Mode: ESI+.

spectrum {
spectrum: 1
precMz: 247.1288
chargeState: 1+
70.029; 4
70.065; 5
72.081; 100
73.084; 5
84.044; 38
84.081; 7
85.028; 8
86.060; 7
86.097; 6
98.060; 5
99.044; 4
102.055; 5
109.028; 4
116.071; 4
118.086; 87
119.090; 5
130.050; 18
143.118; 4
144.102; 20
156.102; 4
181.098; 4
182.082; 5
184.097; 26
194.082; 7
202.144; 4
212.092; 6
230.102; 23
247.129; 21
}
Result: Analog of gamma-Glutamylleucine (CC(C)CC(NC(=O)CCC(N)C(=O)O)C(=O)O); mass difference -14.0157, -CH2. Likely C10H18N2O5, observed as [M+H]+. The formula is firmer than the structure. Retention time: 0.5 min.
Fragment ions: 70.029 C3H4NO+; 72.081 C4H10N+; 84.044 C4H6NO+; 86.060 C4H8NO+; 86.097 C5H12N+; 102.055 C4H8NO2+; 118.086 C5H12NO2+; 130.050 C5H8NO3+; 156.102 C8H14NO2+ (loss of C2H5NO3); 184.097 C9H14NO3+ (loss of CH5NO2); 230.102 C10H16NO5+ (loss of NH3); 247.129 precursor

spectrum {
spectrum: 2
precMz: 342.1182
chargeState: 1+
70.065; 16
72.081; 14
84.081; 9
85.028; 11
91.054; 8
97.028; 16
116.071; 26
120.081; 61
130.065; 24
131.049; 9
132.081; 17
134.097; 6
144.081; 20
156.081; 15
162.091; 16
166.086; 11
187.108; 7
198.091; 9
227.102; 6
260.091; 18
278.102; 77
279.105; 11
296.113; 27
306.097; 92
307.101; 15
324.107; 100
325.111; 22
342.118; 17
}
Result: Ion C15H20NO8+, likely [M+H]+ of C15H19NO8; structure open. Class: Carboxylic acids and derivatives. (p = 0.98). Retention time: 0.6 min.
Fragment ions: 70.065 C4H8N+; 72.081 C4H10N+; 84.081 C5H10N+; 85.028 C4H5O2+; 91.054 C7H7+; 97.028 C5H5O2+; 116.071 C5H10NO2+; 120.081 C8H10N+; 130.065 C9H8N+; 131.049 C9H7O+; 132.081 C9H10N+; 134.097 C9H12N+; 144.081 C10H10N+; 156.081 C11H10N+; 162.091 C10H12NO+; 166.086 C9H12NO2+; 198.091 C13H12NO+; 260.091 C14H14NO4+ (loss of CH6O4); 278.102 C14H16NO5+ (loss of CH2O2 + H2O); 296.113 C14H18NO6+ (loss of CH2O2); 306.097 C15H16NO6+ (loss of 2 H2O); 324.107 C15H18NO7+ (loss of H2O); 342.118 precursor
Structure candidates for C15H19NO8 [M+H]+, most likely first: O=C(O)C(Cc1ccccc1)NC(=O)C1OC(O)C(O)C(O)C1O (in silico) (0.15); O=C(O)C(Cc1ccccc1)NCC(=O)C(O)C(O)C(O)C(=O)O (0.05); not listed (0.80)

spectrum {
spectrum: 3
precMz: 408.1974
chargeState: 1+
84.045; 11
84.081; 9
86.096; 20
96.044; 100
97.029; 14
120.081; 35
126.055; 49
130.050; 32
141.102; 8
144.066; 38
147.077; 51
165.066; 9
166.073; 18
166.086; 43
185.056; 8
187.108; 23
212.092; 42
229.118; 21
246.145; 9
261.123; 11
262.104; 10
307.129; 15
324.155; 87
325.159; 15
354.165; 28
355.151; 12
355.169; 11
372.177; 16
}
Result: Ion C16H30N3O9+, likely [M+H]+ of C16H29N3O9; structure open. (p = 0.95). Retention time: 0.6 min.
Fragment ions: 84.045 C4H6NO+; 84.081 C5H10N+; 86.096 C5H12N+; 96.044 C5H6NO+; 97.029 C5H5O2+; 120.081 C8H10N+; 126.055 C6H8NO2+; 130.050 C5H8NO3+; 141.102 C7H13N2O+; 144.066 C6H10NO3+; 147.077 C5H11N2O3+; 165.066 C8H9N2O2+; 166.086 C9H12NO2+; 185.056 C7H9N2O4+; 187.108 C8H15N2O3+; 212.092 C10H14NO4+; 229.118 C10H17N2O4+; 246.145 C10H20N3O4+; 261.123 C14H17N2O3+; 262.104 C9H16N3O6+; 307.129 C15H19N2O5+; 324.155 C15H22N3O5+ (loss of CH8O4); 354.165 C16H24N3O6+ (loss of 3 H2O); 355.151 C16H23N2O7+ (loss of 2 H2O + NH3); 372.177 C16H26N3O7+ (loss of 2 H2O)

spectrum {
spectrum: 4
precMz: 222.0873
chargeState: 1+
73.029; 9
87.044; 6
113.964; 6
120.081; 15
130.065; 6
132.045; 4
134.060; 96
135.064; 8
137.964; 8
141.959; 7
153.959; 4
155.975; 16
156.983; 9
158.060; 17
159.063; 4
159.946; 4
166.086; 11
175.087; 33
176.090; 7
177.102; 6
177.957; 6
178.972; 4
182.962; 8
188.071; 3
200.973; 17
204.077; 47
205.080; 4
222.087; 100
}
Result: Ion C10H12N3O3+, likely [M+H]+ of C10H11N3O3; structure open. (p = 0.80). Retention time: 1.0 min.
Fragment ions: 73.029 C3H5O2+; 87.044 C4H7O2+; 120.081 C8H10N+; 130.065 C9H8N+ (loss of CH4N2O3); 132.045 C8H6NO+ (loss of C2H6N2O2); 134.060 C8H8NO+ (loss of C2H4N2O2); 166.086 C9H12NO2+ (loss of CN2O); 204.077 C10H10N3O2+ (loss of H2O); 222.087 precursor

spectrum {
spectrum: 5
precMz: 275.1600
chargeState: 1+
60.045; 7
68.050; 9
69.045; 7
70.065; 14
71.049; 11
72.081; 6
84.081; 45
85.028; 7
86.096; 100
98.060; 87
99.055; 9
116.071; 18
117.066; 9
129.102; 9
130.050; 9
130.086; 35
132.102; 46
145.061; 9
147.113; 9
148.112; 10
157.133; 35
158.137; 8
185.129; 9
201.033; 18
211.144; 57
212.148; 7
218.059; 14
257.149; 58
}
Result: Ion C12H23N2O5+; neutral C12H22N2O5, RDBE 3; structure open. Retention time: 0.6 min.
Fragment ions: 60.045 C2H6NO+; 68.050 C4H6N+; 69.045 C3H5N2+; 70.065 C4H8N+; 71.049 C4H7O+; 72.081 C4H10N+; 84.081 C5H10N+; 85.028 C4H5O2+; 86.096 C5H12N+; 98.060 C5H8NO+; 99.055 C4H7N2O+; 116.071 C5H10NO2+; 117.066 C4H9N2O2+; 129.102 C6H13N2O+; 130.050 C5H8NO3+; 130.086 C6H12NO2+; 132.102 C6H14NO2+; 145.061 C5H9N2O3+; 147.113 C6H15N2O2+; 148.112 C10H14N+; 157.133 C8H17N2O+; 185.129 C9H17N2O2+ (loss of C3H6O3); 211.144 C11H19N2O2+ (loss of CH2O2 + H2O); 257.149 C12H21N2O4+ (loss of H2O)

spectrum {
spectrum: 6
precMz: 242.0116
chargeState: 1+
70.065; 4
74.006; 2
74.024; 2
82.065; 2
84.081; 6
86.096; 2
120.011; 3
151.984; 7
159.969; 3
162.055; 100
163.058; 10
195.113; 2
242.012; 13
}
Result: Ion C9H8NO5S+, likely [M+H]+ of C9H7NO5S; structure open. (p = 0.95). Retention time: 0.9 min.
Fragment ions: 162.055 C9H8NO2+ (loss of SO3); 242.012 precursor
Structure candidates for C9H7NO5S [M+H]+, most likely first: (8-hydroxyquinolin-5-yl) hydrogen sulfate, O=S(=O)(O)Oc1ccc(O)c2ncccc12 (0.18); not listed (0.82)

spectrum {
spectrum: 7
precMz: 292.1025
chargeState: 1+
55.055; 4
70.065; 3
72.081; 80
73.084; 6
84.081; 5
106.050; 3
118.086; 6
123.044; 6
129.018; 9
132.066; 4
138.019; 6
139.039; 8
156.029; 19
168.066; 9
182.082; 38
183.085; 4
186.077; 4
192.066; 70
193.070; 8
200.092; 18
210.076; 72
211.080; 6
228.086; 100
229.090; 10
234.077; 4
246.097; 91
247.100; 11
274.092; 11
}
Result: Composition C11H18NO8+; not identified further. Class: Carboxylic acids and derivatives. (p = 1.00). Retention time: 0.9 min.
Fragment ions: 72.081 C4H10N+; 84.081 C5H10N+; 118.086 C5H12NO2+; 123.044 C7H7O2+; 129.018 C5H5O4+; 132.066 C5H10NO3+; 138.019 C6H4NO3+; 139.039 C7H7O3+; 156.029 C6H6NO4+; 168.066 C8H10NO3+; 182.082 C9H12NO3+; 186.077 C8H12NO4+; 192.066 C10H10NO3+; 200.092 C9H14NO4+ (loss of C2H4O4); 210.076 C10H12NO4+ (loss of CH6O4); 228.086 C10H14NO5+ (loss of CH2O2 + H2O); 246.097 C10H16NO6+ (loss of CH2O2); 274.092 C11H16NO7+ (loss of H2O)

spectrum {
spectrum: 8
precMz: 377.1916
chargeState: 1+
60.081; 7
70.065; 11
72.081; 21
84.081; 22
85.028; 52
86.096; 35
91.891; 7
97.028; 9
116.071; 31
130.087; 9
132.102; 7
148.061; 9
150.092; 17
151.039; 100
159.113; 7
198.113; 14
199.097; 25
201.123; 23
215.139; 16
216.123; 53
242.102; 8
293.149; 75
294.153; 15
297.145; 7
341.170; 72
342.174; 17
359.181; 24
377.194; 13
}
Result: Ion C16H29N2O8+, likely [M+H]+ of C16H28N2O8; structure open. Class: Carboxylic acids and derivatives. (p = 0.91). Retention time: 0.6 min.
Fragment ions: 60.081 C3H10N+; 70.065 C4H8N+; 72.081 C4H10N+; 84.081 C5H10N+; 85.028 C4H5O2+; 86.096 C5H12N+; 97.028 C5H5O2+; 116.071 C5H10NO2+; 130.087 C6H12NO2+; 132.102 C6H14NO2+; 148.061 C5H10NO4+; 150.092 C9H12NO+; 151.039 C8H7O3+; 159.113 C7H15N2O2+; 198.113 C10H16NO3+; 199.097 C10H15O4+; 201.123 C9H17N2O3+; 215.139 C10H19N2O3+; 216.123 C10H18NO4+; 242.102 C11H16NO5+; 293.149 C15H21N2O4+ (loss of CH8O4); 297.145 C14H21N2O5+ (loss of C2H8O3); 341.170 C16H25N2O6+ (loss of 2 H2O); 359.181 C16H27N2O7+ (loss of H2O); 377.194 precursor

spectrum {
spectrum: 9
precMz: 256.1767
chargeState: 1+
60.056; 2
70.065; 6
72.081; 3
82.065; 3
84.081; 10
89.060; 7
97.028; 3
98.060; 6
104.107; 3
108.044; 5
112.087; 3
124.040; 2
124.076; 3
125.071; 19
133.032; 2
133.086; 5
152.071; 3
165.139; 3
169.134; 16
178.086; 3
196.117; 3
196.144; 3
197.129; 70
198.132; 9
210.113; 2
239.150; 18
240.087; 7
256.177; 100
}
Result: Ion C11H22N5O2+, likely [M+H]+ of C11H21N5O2; structure open. (p = 0.93). Retention time: 0.5 min.
Fragment ions: 70.065 C4H8N+; 72.081 C4H10N+; 82.065 C5H8N+; 84.081 C5H10N+; 98.060 C5H8NO+; 104.107 C5H14NO+; 108.044 C6H6NO+; 112.087 C5H10N3+; 124.076 C7H10NO+; 125.071 C6H9N2O+; 152.071 C8H10NO2+; 165.139 C10H17N2+ (loss of CH5N3O2); 169.134 C9H17N2O+ (loss of C2H5N3O); 197.129 C10H17N2O2+ (loss of CH5N3); 239.150 C11H19N4O2+ (loss of NH3); 256.177 precursor
Structure candidates for C11H21N5O2 [M+H]+, most likely first: CC(C)C1NC(=O)C(CCCNC(=N)N)NC1=O (in silico) (0.18); not listed (0.82)

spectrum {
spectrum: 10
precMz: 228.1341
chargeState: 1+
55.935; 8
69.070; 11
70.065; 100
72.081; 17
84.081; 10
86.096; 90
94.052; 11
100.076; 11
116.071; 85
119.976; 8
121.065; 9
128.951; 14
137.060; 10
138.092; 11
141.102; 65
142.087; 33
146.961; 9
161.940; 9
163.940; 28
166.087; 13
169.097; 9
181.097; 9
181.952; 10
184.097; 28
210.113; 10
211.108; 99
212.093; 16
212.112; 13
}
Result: Composition C10H18N3O3+; not identified further. Class: Carboxylic acids and derivatives. (p = 0.95). Retention time: 0.9 min.
Fragment ions: 69.070 C5H9+; 70.065 C4H8N+; 72.081 C4H10N+; 84.081 C5H10N+; 86.096 C5H12N+; 94.052 C5H6N2+•; 100.076 C5H10NO+; 116.071 C5H10NO2+; 121.065 C8H9O+; 137.060 C8H9O2+ (loss of C2H9N3O); 138.092 C8H12NO+ (loss of C2H6N2O2); 141.102 C7H13N2O+ (loss of C3H5NO2); 142.087 C7H12NO2+ (loss of C3H6N2O); 166.087 C9H12NO2+ (loss of CH6N2O); 169.097 C8H13N2O2+ (loss of C2H5NO); 181.097 C9H13N2O2+ (loss of CH5NO); 184.097 C9H14NO3+ (loss of CH4N2); 211.108 C10H15N2O3+ (loss of NH3)
Structure candidates for C10H17N3O3 [M+H]+, most likely first: CC(C)CC1NC(=O)C(CC(N)=O)NC1=O (0.15); Cordycedipeptide A, CCC(C)C1NC(=O)C(CC(N)=O)NC1=O (0.08); not listed (0.77)

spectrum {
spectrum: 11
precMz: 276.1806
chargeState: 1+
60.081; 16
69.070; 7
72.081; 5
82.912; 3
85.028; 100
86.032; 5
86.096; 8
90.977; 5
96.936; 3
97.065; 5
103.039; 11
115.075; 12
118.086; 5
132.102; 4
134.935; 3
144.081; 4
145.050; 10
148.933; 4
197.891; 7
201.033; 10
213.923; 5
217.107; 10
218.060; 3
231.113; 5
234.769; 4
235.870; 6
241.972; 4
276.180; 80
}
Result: Level 3: CAR 6:0;O | C13H25NO5 | [M+H]+. Retention time: 0.9 min.
Fragment ions: 60.081 C3H10N+; 69.070 C5H9+; 72.081 C4H10N+; 85.028 C4H5O2+; 86.096 C5H12N+; 97.065 C6H9O+; 103.039 C4H7O3+; 115.075 C6H11O2+; 118.086 C5H12NO2+; 145.050 C6H9O4+; 217.107 C10H17O5+ (loss of C3H9N); 276.180 precursor

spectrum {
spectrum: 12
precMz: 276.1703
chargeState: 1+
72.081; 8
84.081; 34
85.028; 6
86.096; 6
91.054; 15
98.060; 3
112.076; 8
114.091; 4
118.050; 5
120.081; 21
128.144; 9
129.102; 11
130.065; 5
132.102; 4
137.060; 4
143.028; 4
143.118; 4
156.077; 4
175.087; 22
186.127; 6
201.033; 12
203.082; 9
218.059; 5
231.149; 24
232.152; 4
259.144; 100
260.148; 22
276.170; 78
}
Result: Composition C15H22N3O2+; not identified further. (p = 1.00). Retention time: 0.7 min.
Fragment ions: 72.081 C4H10N+; 84.081 C5H10N+; 85.028 C4H5O2+; 86.096 C5H12N+; 91.054 C7H7+; 112.076 C6H10NO+; 114.091 C6H12NO+; 120.081 C8H10N+; 128.144 C8H18N+; 129.102 C6H13N2O+; 130.065 C9H8N+; 156.077 C6H10N3O2+; 175.087 C10H11N2O+; 186.127 C13H16N+ (loss of C2H6N2O2); 203.082 C11H11N2O2+ (loss of C4H11N); 231.149 C14H19N2O+ (loss of CH3NO); 259.144 C15H19N2O2+ (loss of NH3); 276.170 precursor
Structure candidates for C15H21N3O2 [M+H]+, most likely first: 3-(4-aminobutyl)-6-benzylpiperazine-2,5-dione, NCCCCC1NC(=O)C(Cc2ccccc2)NC1=O (0.41); not listed (0.59)

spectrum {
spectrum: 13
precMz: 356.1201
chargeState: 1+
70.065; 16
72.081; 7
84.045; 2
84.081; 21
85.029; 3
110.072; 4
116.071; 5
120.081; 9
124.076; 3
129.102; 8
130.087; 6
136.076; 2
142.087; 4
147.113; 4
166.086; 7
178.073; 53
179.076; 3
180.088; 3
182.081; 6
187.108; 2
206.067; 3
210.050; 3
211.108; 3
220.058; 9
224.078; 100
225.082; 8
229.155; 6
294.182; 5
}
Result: Ion C13H18N5O7+, likely [M+H]+ of C13H17N5O7; structure open. (p = 0.94). Retention time: 0.5 min.
Fragment ions: 70.065 C4H8N+; 72.081 C4H10N+; 84.081 C5H10N+; 116.071 C5H10NO2+; 120.081 C8H10N+; 129.102 C6H13N2O+; 130.087 C6H12NO2+; 142.087 C7H12NO2+; 166.086 C9H12NO2+; 178.073 C7H8N5O+; 182.081 C9H12NO3+; 224.078 C8H10N5O3+
Structure candidates for C13H17N5O7 [M+H]+, most likely first: CC(Nc1nc(O)c2ncn(C3OC(CO)C(O)C3O)c2n1)C(=O)O (0.39); CC(C(=O)O)C12N=CN(C3OC(CO)C(O)C3O)C1=NC(=N)NC2=O (0.04); not listed (0.57)

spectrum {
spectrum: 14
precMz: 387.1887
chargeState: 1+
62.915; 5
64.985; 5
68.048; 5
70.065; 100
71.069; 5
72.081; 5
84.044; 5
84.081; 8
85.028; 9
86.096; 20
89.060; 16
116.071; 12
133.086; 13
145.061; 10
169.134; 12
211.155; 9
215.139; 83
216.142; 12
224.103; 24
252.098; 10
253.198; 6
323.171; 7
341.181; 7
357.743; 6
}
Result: Ion C16H27N4O7+, likely [M+H]+ of C16H26N4O7; structure open. Class: Polypeptides. (p = 0.95). Retention time: 0.8 min.
Fragment ions: 70.065 C4H8N+; 72.081 C4H10N+; 84.044 C4H6NO+; 84.081 C5H10N+; 85.028 C4H5O2+; 86.096 C5H12N+; 89.060 C4H9O2+; 116.071 C5H10NO2+; 133.086 C6H13O3+; 145.061 C5H9N2O3+; 169.134 C9H17N2O+; 211.155 C10H19N4O+; 215.139 C10H19N2O3+; 224.103 C10H14N3O3+; 252.098 C11H14N3O4+; 323.171 C15H23N4O4+ (loss of CH2O2 + H2O)
Structure candidates for C16H26N4O7 [M+H]+, most likely first: CC(C)C(NC(=O)C1CCCN1C(=O)CNC(=O)C(N)CC(=O)O)C(=O)O (in silico) (0.19); not listed (0.81)

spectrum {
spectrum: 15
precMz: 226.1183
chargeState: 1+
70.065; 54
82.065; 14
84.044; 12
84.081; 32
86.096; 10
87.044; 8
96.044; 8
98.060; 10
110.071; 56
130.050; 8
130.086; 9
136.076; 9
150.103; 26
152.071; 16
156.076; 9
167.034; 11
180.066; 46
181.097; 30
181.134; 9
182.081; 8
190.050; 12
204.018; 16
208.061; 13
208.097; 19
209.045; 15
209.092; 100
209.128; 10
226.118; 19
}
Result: Best ion formula, uncertain: C10H16N3O3+. (p = 0.80). Retention time: 0.5 min.
Fragment ions: 70.065 C4H8N+; 82.065 C5H8N+; 84.044 C4H6NO+; 84.081 C5H10N+; 86.096 C5H12N+; 87.044 C4H7O2+; 96.044 C5H6NO+; 98.060 C5H8NO+; 110.071 C5H8N3+; 130.050 C5H8NO3+ (loss of C5H8N2); 130.086 C6H12NO2+ (loss of C4H4N2O); 136.076 C8H10NO+ (loss of C2H6N2O2); 150.103 C8H12N3+ (loss of C2H4O3); 152.071 C8H10NO2+ (loss of C2H6N2O); 156.076 C6H10N3O2+ (loss of C4H6O); 180.066 C9H10NO3+ (loss of CH6N2); 181.097 C9H13N2O2+ (loss of CH3NO); 182.081 C9H12NO3+ (loss of CH4N2); 209.092 C10H13N2O3+ (loss of NH3); 226.118 precursor

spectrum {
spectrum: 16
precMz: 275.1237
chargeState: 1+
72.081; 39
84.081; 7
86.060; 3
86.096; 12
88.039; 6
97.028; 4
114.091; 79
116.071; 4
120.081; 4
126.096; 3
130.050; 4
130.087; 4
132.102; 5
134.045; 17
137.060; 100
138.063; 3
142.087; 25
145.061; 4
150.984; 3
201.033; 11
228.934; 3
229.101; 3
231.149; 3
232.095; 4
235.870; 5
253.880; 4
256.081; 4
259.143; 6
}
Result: Ion C11H19N2O6+, likely [M+H]+ of C11H18N2O6; structure open. Class: Carboxylic acids and derivatives. (p = 0.99). Retention time: 0.7 min.
Fragment ions: 72.081 C4H10N+; 84.081 C5H10N+; 86.096 C5H12N+; 88.039 C3H6NO2+; 97.028 C5H5O2+; 114.091 C6H12NO+; 130.050 C5H8NO3+; 132.102 C6H14NO2+; 134.045 C4H8NO4+; 137.060 C8H9O2+; 142.087 C7H12NO2+; 145.061 C5H9N2O3+

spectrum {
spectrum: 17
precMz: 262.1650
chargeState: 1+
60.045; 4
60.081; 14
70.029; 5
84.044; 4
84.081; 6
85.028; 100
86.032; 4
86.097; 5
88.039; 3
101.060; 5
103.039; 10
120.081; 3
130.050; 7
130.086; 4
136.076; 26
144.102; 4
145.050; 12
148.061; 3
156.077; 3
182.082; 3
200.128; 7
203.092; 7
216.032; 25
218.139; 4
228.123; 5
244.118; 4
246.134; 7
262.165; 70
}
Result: Fragments are those of a acylcarnitine. Mass fits CAR 5:0;O, C12H23NO5, as [M+H]+. Retention time: 0.4 min.
Fragment ions: 60.045 C2H6NO+; 60.081 C3H10N+; 70.029 C3H4NO+; 84.044 C4H6NO+; 84.081 C5H10N+; 85.028 C4H5O2+; 86.097 C5H12N+; 101.060 C5H9O2+; 103.039 C4H7O3+; 130.050 C5H8NO3+; 136.076 C8H10NO+; 145.050 C6H9O4+; 200.128 C10H18NO3+ (loss of C2H6O2); 203.092 C9H15O5+ (loss of C3H9N); 218.139 C10H20NO4+ (loss of C2H4O); 228.123 C11H18NO4+ (loss of CH6O); 246.134 C11H20NO5+ (loss of CH4); 262.165 precursor

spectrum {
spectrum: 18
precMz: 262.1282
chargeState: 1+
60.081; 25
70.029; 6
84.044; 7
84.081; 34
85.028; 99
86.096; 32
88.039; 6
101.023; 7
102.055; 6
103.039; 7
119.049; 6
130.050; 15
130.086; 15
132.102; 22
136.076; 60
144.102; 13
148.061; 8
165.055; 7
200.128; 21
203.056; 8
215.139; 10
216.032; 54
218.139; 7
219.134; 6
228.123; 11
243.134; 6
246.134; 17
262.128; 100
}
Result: Composition C11H20NO6+; not identified further. Class: Fatty Acyls. (p = 1.00). Retention time: 0.3 min.
Fragment ions: 60.081 C3H10N+; 70.029 C3H4NO+; 84.044 C4H6NO+; 84.081 C5H10N+; 85.028 C4H5O2+; 86.096 C5H12N+; 88.039 C3H6NO2+; 101.023 C4H5O3+; 102.055 C4H8NO2+; 103.039 C4H7O3+; 119.049 C8H7O+; 130.050 C5H8NO3+; 130.086 C6H12NO2+; 132.102 C6H14NO2+; 136.076 C8H10NO+; 144.102 C7H14NO2+; 148.061 C5H10NO4+; 165.055 C9H9O3+ (loss of C2H11NO3); 200.128 C10H18NO3+ (loss of CH2O3); 203.056 C8H11O6+ (loss of C3H9N); 218.139 C10H20NO4+ (loss of CO2); 262.128 precursor

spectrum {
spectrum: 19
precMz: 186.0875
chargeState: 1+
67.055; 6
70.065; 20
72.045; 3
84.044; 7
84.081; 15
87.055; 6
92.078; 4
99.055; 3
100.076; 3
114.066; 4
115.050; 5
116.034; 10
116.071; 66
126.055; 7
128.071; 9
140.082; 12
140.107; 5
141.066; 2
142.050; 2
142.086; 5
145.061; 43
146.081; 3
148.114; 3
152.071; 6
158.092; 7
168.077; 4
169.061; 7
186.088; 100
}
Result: Best ion formula, uncertain: C7H12N3O3+. (p = 0.81). Retention time: 0.3 min.
Fragment ions: 67.055 C5H7+; 70.065 C4H8N+; 72.045 C3H6NO+; 84.044 C4H6NO+; 84.081 C5H10N+; 87.055 C3H7N2O+ (loss of C4H5NO2); 99.055 C4H7N2O+ (loss of C3H5NO2); 100.076 C5H10NO+ (loss of C2H2N2O2); 114.066 C4H8N3O+ (loss of C3H4O2); 115.050 C4H7N2O2+ (loss of C3H5NO); 116.034 C4H6NO3+ (loss of C3H6N2); 116.071 C5H10NO2+ (loss of C2H2N2O); 126.055 C6H8NO2+ (loss of CH4N2O); 128.071 C6H10NO2+ (loss of CH2N2O); 140.082 C6H10N3O+ (loss of CH2O2); 145.061 C5H9N2O3+ (loss of C2H3N); 146.081 C6H12NO3+ (loss of CN2); 158.092 C6H12N3O2+ (loss of CO); 168.077 C7H10N3O2+ (loss of H2O); 169.061 C7H9N2O3+ (loss of NH3); 186.088 precursor

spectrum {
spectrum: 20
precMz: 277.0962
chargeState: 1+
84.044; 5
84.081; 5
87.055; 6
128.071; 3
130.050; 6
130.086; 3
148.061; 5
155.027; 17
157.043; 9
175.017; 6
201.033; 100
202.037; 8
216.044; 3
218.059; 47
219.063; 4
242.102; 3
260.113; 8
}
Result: Ion C9H17N4O4S+; neutral C9H16N4O4S, RDBE 4; structure open. Retention time: 0.3 min.
Fragment ions: 84.044 C4H6NO+; 84.081 C5H10N+; 87.055 C3H7N2O+; 130.050 C5H8NO3+; 148.061 C5H10NO4+; 155.027 C6H7N2OS+; 157.043 C6H9N2OS+; 175.017 C5H7N2O3S+; 201.033 C7H9N2O3S+ (loss of C2H8N2O); 218.059 C7H12N3O3S+ (loss of C2H5NO)

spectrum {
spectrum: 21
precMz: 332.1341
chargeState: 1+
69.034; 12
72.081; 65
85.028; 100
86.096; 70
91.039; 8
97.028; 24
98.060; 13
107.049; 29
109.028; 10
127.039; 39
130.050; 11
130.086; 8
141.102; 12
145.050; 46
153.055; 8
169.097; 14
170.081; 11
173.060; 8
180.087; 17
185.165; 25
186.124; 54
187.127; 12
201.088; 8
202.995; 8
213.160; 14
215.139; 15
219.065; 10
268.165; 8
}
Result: Composition C14H22NO8+; not identified further. (p = 0.99). Retention time: 0.8 min.
Fragment ions: 69.034 C4H5O+; 85.028 C4H5O2+; 91.039 C3H7O3+; 97.028 C5H5O2+; 107.049 C7H7O+; 109.028 C6H5O2+; 127.039 C6H7O3+; 145.050 C6H9O4+; 153.055 C8H9O3+; 170.081 C8H12NO3+; 173.060 C11H9O2+; 180.087 C6H14NO5+; 219.065 C12H11O4+

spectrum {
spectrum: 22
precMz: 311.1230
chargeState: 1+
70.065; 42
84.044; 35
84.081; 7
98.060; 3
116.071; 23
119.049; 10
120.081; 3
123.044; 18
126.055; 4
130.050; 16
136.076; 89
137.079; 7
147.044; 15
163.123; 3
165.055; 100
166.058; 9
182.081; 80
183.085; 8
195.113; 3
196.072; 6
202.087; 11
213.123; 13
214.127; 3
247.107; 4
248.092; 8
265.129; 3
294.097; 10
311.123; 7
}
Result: Level 3: C14H18N2O6 | [M+H]+ | Glutamyltyrosine or isomer | NC(CCC(O)=NC(Cc1ccc(O)cc1)C(=O)O)C(=O)O. Compound class: Organic acids and derivatives / Carboxylic acids and derivatives. Retention time: 0.6 min.
Fragment ions: 84.044 C4H6NO+; 119.049 C8H7O+; 123.044 C7H7O2+; 130.050 C5H8NO3+; 136.076 C8H10NO+; 147.044 C9H7O2+; 165.055 C9H9O3+; 182.081 C9H12NO3+; 202.087 C12H12NO2+; 248.092 C13H14NO4+ (loss of CH5NO2); 294.097 C14H16NO6+ (loss of NH3); 311.123 precursor

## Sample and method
Species: Homo sapiens
Mass spectrometer: Q Exactive
Study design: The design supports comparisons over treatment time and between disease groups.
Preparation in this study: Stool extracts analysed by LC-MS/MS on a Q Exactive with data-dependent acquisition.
Sample metadata: time: week 6; clinical group: Crohn's disease; material: feces
Dataset: Untargeted Metabolomics Samples UCSD
MassIVE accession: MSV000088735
